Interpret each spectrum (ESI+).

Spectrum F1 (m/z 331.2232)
70.065[4] "C4H8N+" | 72.081[4] "C4H10N+" | 84.081[100] "C5H10N+" | 86.096[8] "C5H12N+" | 123.043[6] "C7H7O2+" | 130.086[41] "C6H12NO2+" | 260.711[2] | 268.191[17] "C15H26NO3+" | 273.045[3] | 279.119[3] | 331.222[65] "precursor"
Which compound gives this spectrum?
Ion C16H31N2O5+, likely [M+H]+ of C16H30N2O5; structure open. Likely class: Carboxylic acids and derivatives. (p = 0.98). RT 205 s.
Ranked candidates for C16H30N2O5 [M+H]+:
  NC(CCCCNC(=O)CCCCCCCCC(=O)O)C(=O)O (in silico) (0.12)
  NCCCCC(NC(=O)CCCCCCCCC(=O)O)C(=O)O (in silico) (0.07)
  none of these (0.81)

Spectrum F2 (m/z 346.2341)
69.070[4] | 70.065[2] | 86.096[100] "C5H12N+" | 120.066[3] | 130.065[2] | 157.076[6] "C10H9N2+" | 199.181[22] "C11H23N2O+" | 203.081[7] | 215.139[4] | 227.175[17] "C12H23N2O2+" | 231.167[1] | 233.149[4] "C10H21N2O4+" | 301.068[2] | 328.225[3]
Identity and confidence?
Ion C16H32N3O5+, likely [M+H]+ of C16H31N3O5; structure open. Likely class: Polypeptides. (p = 0.99). RT 214 s.

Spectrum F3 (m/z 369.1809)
70.065[24] "C4H8N+" | 99.121[4] | 107.049[25] "C7H7O+" | 116.071[87] "C5H10NO2+" | 120.081[100] "C8H10N+" | 207.766[5] | 226.123[10] "C15H16NO+" | 263.139[74] "C14H19N2O3+" | 270.049[5] | 369.178[12] "precursor"
Identity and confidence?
Ion C21H25N2O4+, likely [M+H]+ of C21H24N2O4; structure open. Likely class: Carboxylic acids and derivatives. (p = 0.99). RT 263 s.
Ranked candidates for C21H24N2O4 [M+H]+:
  O=C(O)C1CCCN1C(=O)C(Cc1ccccc1)NCc1ccccc1O (in silico) (0.24)
  none of these (0.76)

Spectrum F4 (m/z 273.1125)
79.054[6] "C6H7+" | 105.070[5] "C8H9+" | 107.049[61] "C7H7O+" | 111.044[7] "C6H7O2+" | 115.054[3] | 123.117[3] | 131.049[7] "C9H7O+" | 132.057[5] | 133.065[13] "C9H9O+" | 135.044[4] | 145.065[5] "C10H9O+" | 159.044[5] "C10H7O2+" | 161.060[5] "C10H9O2+" | 166.078[3] | 181.101[4] | 191.085[7] "C15H11+" | 194.073[7] | 195.080[3] | 209.096[9] "C15H13O+" | 219.081[3] | 237.091[37] "C16H13O2+" | 255.101[100] "C16H15O3+"
Which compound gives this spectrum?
Composition C16H17O4+; not identified further. (p = 1.00). RT 248 s.

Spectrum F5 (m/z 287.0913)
69.070[3] | 111.116[3] | 152.062[7] | 165.070[13] "C13H9+" | 167.085[17] "C13H11+" | 177.070[13] "C14H9+" | 185.095[3] | 193.065[3] | 195.080[86] "C14H11O+" | 198.068[6] | 211.075[17] "C14H11O2+" | 213.091[8] "C14H13O2+" | 223.075[67] "C15H11O2+" | 226.063[3] | 227.071[6] "C14H11O3+" | 229.261[3] | 239.069[19] "C15H11O3+" | 241.085[20] "C15H13O3+" | 251.071[19] "C16H11O3+" | 257.081[3] | 269.080[100] "C16H13O4+" | 287.090[29] "precursor"
What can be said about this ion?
Composition C16H15O5+; not identified further. (p = 0.99). RT 248 s.

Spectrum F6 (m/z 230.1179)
79.054[3] | 107.049[100] "C7H7O+" | 124.076[20] "C7H10NO+" | 230.117[13] "precursor"
Identity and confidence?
Composition C14H16NO2+; not identified further. (p = 1.00). RT 246 s.

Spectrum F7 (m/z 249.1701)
55.018[18] | 55.055[20] "C4H7+" | 67.054[41] "C5H7+" | 69.070[13] "C5H9+" | 71.049[25] "C4H7O+" | 79.054[33] "C6H7+" | 81.070[69] "C6H9+" | 83.049[30] "C5H7O+" | 83.085[22] "C6H11+" | 93.070[45] "C7H9+" | 95.085[33] "C7H11+" | 97.065[39] "C6H9O+" | 97.101[14] "C7H13+" | 107.085[30] "C8H11+" | 121.101[14] "C9H13+" | 135.117[23] "C10H15+" | 149.132[33] "C11H17+" | 159.117[21] "C12H15+" | 167.143[32] "C11H19O+" | 177.127[23] "C12H17O+" | 195.138[90] "C12H19O2+" | 213.148[100] "C12H21O3+"
Best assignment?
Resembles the [M+H]+ spectrum of Dodecanedioic acid (O=C(O)CCCCCCCCCCC(=O)O, m/z 231.1591); the precursor differs by +H2O. That gives C12H25O5+. The link is tentative. RT 250 s.

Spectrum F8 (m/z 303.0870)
86.096[8] | 123.044[6] "C7H7O2+" | 137.060[13] "C8H9O2+" | 153.070[5] "C12H9+" | 164.071[9] | 165.070[25] "C13H9+" | 169.065[4] | 173.060[5] "C11H9O2+" | 181.065[8] "C13H9O+" | 183.080[5] "C13H11O+" | 193.064[14] "C14H9O+" | 209.060[4] "C14H9O2+" | 211.075[60] "C14H11O2+" | 221.060[15] "C15H9O2+" | 224.047[15] "C14H8O3+•" | 237.054[21] "C15H9O3+" | 239.070[82] "C15H11O3+" | 249.055[5] "C16H9O3+" | 255.064[6] "C15H11O4+" | 267.065[100] "C16H11O4+" | 285.075[61] "C16H13O5+" | 303.085[17] "precursor"
Identity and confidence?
Ion C16H15O6+, likely [M+H]+ of C16H14O6; structure open. (p = 0.84). RT 219 s.
Ranked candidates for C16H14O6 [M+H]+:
  O=C1C=CC23CC(O)(COC2=C1O)Cc1cc(O)c(O)cc13 (0.05)
  Oc1ccc2c(c1)COC21Cc2cc(O)c(O)cc2C(O)O1 (0.05)
  none of these (0.90)

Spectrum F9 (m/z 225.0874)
79.054[8] "C6H7+" | 80.058[3] | 91.054[3] | 93.070[9] "C7H9+" | 94.073[10] | 105.070[3] | 106.065[4] | 121.064[5] "C8H9O+" | 134.060[13] "C8H8NO+" | 148.039[7] "C8H6NO2+" | 161.096[3] | 162.055[68] "C9H8NO2+" | 165.054[5] "C9H9O3+" | 166.058[11] | 179.082[5] "C9H11N2O2+" | 180.066[16] "C9H10NO3+" | 182.126[3] | 190.050[41] "C10H8NO3+" | 193.054[4] | 207.076[100] "C10H11N2O3+" | 208.060[70] "C10H10NO4+" | 225.087[5] "precursor"
Best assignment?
Composition C10H13N2O4+; not identified further. (p = 1.00). RT 210 s.

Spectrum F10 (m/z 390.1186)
60.045[4] | 86.096[31] "C5H12N+" | 167.070[6] "C9H11O3+" | 173.129[10] | 174.132[4] | 189.055[11] "C11H9O3+" | 189.123[8] | 201.123[7] | 205.064[5] "C15H9O+" | 223.075[9] "C15H11O2+" | 247.076[4] "C17H11O2+" | 250.062[11] "C16H10O3+•" | 251.069[16] "C16H11O3+" | 265.084[5] | 278.057[8] | 279.066[13] "C17H11O4+" | 285.074[4] | 293.080[16] "C18H13O4+" | 309.076[6] "C18H13O5+" | 311.091[100] "C18H15O5+" | 327.086[4] "C18H15O6+" | 355.081[4]
Which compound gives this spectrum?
Composition C19H20NO8+; not identified further. This ion alone may not settle the call. (p = 0.97). RT 243 s.

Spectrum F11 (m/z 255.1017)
69.070[5] "C5H9+" | 79.054[10] "C6H7+" | 81.070[5] "C6H9+" | 91.054[5] "C7H7+" | 105.070[8] "C8H9+" | 107.049[71] "C7H7O+" | 109.101[5] | 111.044[9] "C6H7O2+" | 123.044[5] "C7H7O2+" | 131.049[5] "C9H7O+" | 133.065[16] "C9H9O+" | 145.065[5] "C10H9O+" | 159.043[7] "C10H7O2+" | 161.060[7] "C10H9O2+" | 166.078[8] "C13H10+•" | 190.077[5] | 191.085[9] "C15H11+" | 194.073[5] | 209.096[13] "C15H13O+" | 237.091[52] "C16H13O2+" | 237.175[6] | 255.101[100] "precursor"
Annotation?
Composition C16H15O3+; not identified further. (p = 0.99). RT 247 s.

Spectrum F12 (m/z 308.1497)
79.054[2] | 95.049[2] | 105.070[3] | 107.049[33] "C7H7O+" | 111.044[5] "C6H7O2+" | 123.044[2] | 131.049[3] | 132.057[2] | 133.065[10] "C9H9O+" | 135.044[2] | 145.065[3] | 159.044[3] | 161.060[3] | 166.077[2] | 181.101[3] | 191.085[4] "C15H11+" | 194.073[4] | 209.095[6] "C15H13O+" | 219.080[2] | 237.091[33] "C16H13O2+" | 255.101[100] "C16H15O3+" | 273.112[25] "C16H17O4+"
Best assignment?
Composition C16H22NO5+; not identified further. (p = 0.94). RT 246 s.

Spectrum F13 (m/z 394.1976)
55.054[2] | 69.070[7] "C5H9+" | 70.065[11] "C4H8N+" | 72.081[20] "C4H10N+" | 84.045[2] | 84.081[3] | 86.096[100] "C5H12N+" | 93.876[2] | 98.061[2] | 110.071[4] | 120.081[64] "C8H10N+" | 136.076[2] | 139.183[2] | 185.165[16] "C10H21N2O+" | 187.911[2] | 213.160[14] "C11H21N2O2+" | 230.113[2] | 233.165[25] "C14H21N2O+" | 261.160[14] "C15H21N2O2+" | 281.113[13] "C13H17N2O5+" | 281.145[4] | 295.777[2]
Which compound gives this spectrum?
Ion C19H28N3O6+, likely [M+H]+ of C19H27N3O6; structure open. Likely class: Carboxylic acids and derivatives. (p = 0.97). RT 223 s.
Ranked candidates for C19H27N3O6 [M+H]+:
  Ile-Phe-Asp, CCC(C)C(N)C(=O)NC(Cc1ccccc1)C(=O)NC(CC(=O)O)C(=O)O (0.51)
  Leu-Phe-Asp, CC(C)CC(N)C(=O)NC(Cc1ccccc1)C(=O)NC(CC(=O)O)C(=O)O (0.09)
  none of these (0.40)

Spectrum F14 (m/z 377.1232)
70.065[10] | 81.033[11] "C5H5O+" | 91.054[11] "C7H7+" | 107.049[29] "C7H7O+" | 111.044[9] "C6H7O2+" | 121.065[22] "C8H9O+" | 123.044[13] "C7H7O2+" | 133.029[9] "C8H5O2+" | 135.044[29] "C8H7O2+" | 137.023[100] "C7H5O3+" | 137.060[35] "C8H9O2+" | 149.060[85] "C9H9O2+" | 151.039[13] "C8H7O3+" | 153.055[17] "C8H9O3+" | 161.059[14] "C10H9O2+" | 179.070[11] "C10H11O3+" | 181.049[27] "C9H9O4+" | 195.065[46] "C10H11O4+" | 203.070[9] "C12H11O3+" | 269.081[14] "C16H13O4+" | 329.101[12] "C18H17O6+" | 341.101[9] "C19H17O6+"
Annotation?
Ion C19H21O8+, likely [M+H]+ of C19H20O8; structure open. (p = 0.84). RT 263 s.

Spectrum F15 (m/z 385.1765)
70.065[30] "C4H8N+" | 79.054[5] "C6H7+" | 81.070[5] "C6H9+" | 84.081[7] "C5H10N+" | 91.054[15] "C7H7+" | 107.049[30] "C7H7O+" | 116.071[89] "C5H10NO2+" | 116.846[3] | 119.049[8] "C8H7O+" | 136.076[100] "C8H10NO+" | 166.819[4] | 202.108[6] "C9H16NO4+" | 235.162[5] | 242.119[6] | 263.180[4] "C20H23+" | 279.134[87] "C14H19N2O4+" | 290.077[4] | 339.210[5] | 385.176[16] "precursor"
Best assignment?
Ion C21H25N2O5+, likely [M+H]+ of C21H24N2O5; structure open. Likely class: Carboxylic acids and derivatives. (p = 0.98). RT 233 s.
Ranked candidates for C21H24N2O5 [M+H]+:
  O=C(O)C1CCCN1C(=O)C(Cc1ccc(O)cc1)NCc1ccccc1O (in silico) (0.14)
  none of these (0.86)

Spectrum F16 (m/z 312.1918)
56.084[3] | 69.070[5] "C5H9+" | 83.060[8] "C4H7N2+" | 95.060[12] "C5H7N2+" | 107.061[3] "C6H7N2+" | 110.071[41] "C5H8N3+" | 122.070[4] | 132.070[3] | 133.076[4] "C8H9N2+" | 156.076[6] "C6H10N3O2+" | 221.165[24] "C13H21N2O+" | 248.175[14] "C14H22N3O+" | 249.206[3] | 266.186[39] "C14H24N3O2+" | 294.181[8] "C15H24N3O3+" | 295.150[4] | 312.191[100] "precursor"
Which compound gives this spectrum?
Ion C15H26N3O4+, likely [M+H]+ of C15H25N3O4; structure open. Likely class: Carboxylic acids and derivatives. (p = 0.89). RT 219 s.
Ranked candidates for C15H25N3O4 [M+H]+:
  CCCCCC1OC(O)CC1n1cnc(CC(N)C(=O)O)c1 (0.29)
  O=C(CCCCCCCCO)NC(Cc1cnc[nH]1)C(=O)O (in silico) (0.04)
  none of these (0.67)

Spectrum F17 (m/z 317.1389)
67.054[4] "C5H7+" | 68.997[5] "C3HO2+" | 81.070[6] "C6H9+" | 91.054[3] | 95.049[4] | 102.091[16] | 105.070[6] "C8H9+" | 107.049[4] | 121.065[4] | 123.044[100] "C7H7O2+" | 129.070[4] | 133.065[4] | 137.060[10] "C8H9O2+" | 149.060[27] "C9H9O2+" | 151.076[5] "C9H11O2+" | 160.052[6] | 161.060[6] "C10H9O2+" | 163.075[15] "C10H11O2+" | 175.075[70] "C11H11O2+" | 189.091[4] | 193.086[4] "C11H13O3+" | 299.127[53] "C18H19O4+"
Which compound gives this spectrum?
Tentative composition C18H21O5+. (p = 0.69). RT 223 s.

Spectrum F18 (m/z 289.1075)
79.054[4] "C6H7+" | 103.054[4] | 105.070[4] "C8H9+" | 107.049[10] "C7H7O+" | 111.044[6] "C6H7O2+" | 115.054[5] "C9H7+" | 123.044[73] "C7H7O2+" | 131.049[7] "C9H7O+" | 147.044[6] "C9H7O2+" | 148.052[5] | 149.059[18] "C9H9O2+" | 161.060[12] "C10H9O2+" | 175.040[4] | 178.077[6] | 179.086[17] "C14H11+" | 197.096[4] "C14H13O+" | 207.080[13] "C15H11O+" | 210.067[5] | 225.091[10] "C15H13O2+" | 235.076[5] "C16H11O2+" | 253.086[60] "C16H13O3+" | 271.096[100] "C16H15O4+"
Annotation?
Composition C16H17O5+; not identified further. (p = 0.99). RT 215 s.

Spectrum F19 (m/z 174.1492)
55.018[4] "C3H3O+" | 55.055[39] "C4H7+" | 57.070[15] "C4H9+" | 67.054[16] "C5H7+" | 69.070[100] "C5H9+" | 71.085[6] "C5H11+" | 79.054[16] "C6H7+" | 81.070[42] "C6H9+" | 83.049[12] "C5H7O+" | 86.060[15] "C4H8NO+" | 86.096[6] "C5H12N+" | 93.070[36] "C7H9+" | 95.085[28] "C7H11+" | 97.065[26] "C6H9O+" | 97.101[53] "C7H13+" | 100.076[12] "C5H10NO+" | 111.117[18] "C8H15+" | 114.128[6] "C7H16N+" | 121.101[53] "C9H13+" | 139.112[77] "C9H15O+" | 156.138[20] "C9H18NO+" | 157.123[8] "C9H17O2+"
Which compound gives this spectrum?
Composition C9H20NO2+; not identified further. (p = 0.99). RT 250 s.

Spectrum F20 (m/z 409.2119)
66.941[2] | 86.096[7] "C5H12N+" | 107.049[13] "C7H7O+" | 108.081[4] | 120.081[5] "C8H10N+" | 136.076[13] "C8H10NO+" | 180.102[100] "C10H14NO2+" | 211.236[3] | 274.143[10] "C16H20NO3+" | 303.168[3] | 304.268[2] | 383.275[3] | 409.211[6] "precursor"
What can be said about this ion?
Ion C24H29N2O4+, likely [M+H]+ of C24H28N2O4; structure open. (p = 0.93). RT 258 s.

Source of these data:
Source: Mus musculus
Instrument: Q Exactive
Study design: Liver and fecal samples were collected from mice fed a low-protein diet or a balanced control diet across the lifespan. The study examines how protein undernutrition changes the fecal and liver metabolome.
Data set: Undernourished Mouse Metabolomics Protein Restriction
